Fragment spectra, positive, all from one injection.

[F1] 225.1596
193.1336 / 100 <C11H17N2O+>; 225.1603 / 46 <C12H21N2O2+ (precursor)>; 137.0702 / 37 <C7H9N2O+>;
165.1014 / 25 <C9H13N2O+>; 179.1169 / 21 <C10H15N2O+>; 208.1555 / 19;
166.1087 / 19; 207.1493 / 19 <C12H19N2O+>; 41.0380 / 10 <C3H5+>;
180.1255 / 7
ID: Composition C12H21N2O2+; not identified further. Estimated probability 1.00. It comes off at 15.8 min.

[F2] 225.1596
137.0703 / 100 <C7H9N2O+>; 41.0382 / 46 <C3H5+>; 43.0533 / 42 <C3H7+>;
68.0493 / 42 <C4H6N+>; 82.0653 / 21 <C5H8N+>; 109.0758 / 19 <C6H9N2+>;
123.0547 / 18 <C6H7N2O+>; 136.0628 / 17 <C7H8N2O+•>; 95.0602 / 16 <C5H7N2+>;
164.0943 / 15 <C9H12N2O+•>
ID: C12H21N2O2+; most likely C12H20N2O2 as [M+H]+. No structure assigned. Estimated probability 0.92. It comes off at 15.8 min.
Structure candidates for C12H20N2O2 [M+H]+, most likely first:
  Aspergillic acid, CCC(C)c1cnc(CC(C)C)c(=O)n1O 18%
  3,6-di(butan-2-yl)-1-hydroxypyrazin-2-one, CCC(C)c1ncc(C(C)CC)n(O)c1=O 5%
  other 77%

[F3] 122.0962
122.0964 / 100 <C8H12N+ (precursor)>; 79.0534 / 16 <C6H7+>; 107.0722 / 12 <C7H9N+•>;
53.0375 / 10 <C4H5+>; 81.0693 / 6 <C6H9+>; 106.0646 / 6 <C7H8N+>;
77.0375 / 6 <C6H5+>; 67.0548 / 2 <C5H7+>; 42.0319 / 2;
95.0842 / 1
ID: Composition C8H12N+; not identified further. Estimated probability 1.00. It comes off at 15.8 min.

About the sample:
Organism: Aspergillus section Flavi
Acquired on: Agilent Quadrupole Time-of-Flight LC/MS
Study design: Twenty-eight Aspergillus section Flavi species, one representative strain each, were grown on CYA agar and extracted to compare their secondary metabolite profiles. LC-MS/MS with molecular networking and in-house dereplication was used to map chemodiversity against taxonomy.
Time: 7 days
Extract: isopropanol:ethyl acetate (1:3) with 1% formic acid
Material: agar culture plugs
Medium: Czapek yeast agar (CYA)
Data set: Chemodiversity in Aspergillus section Flavi
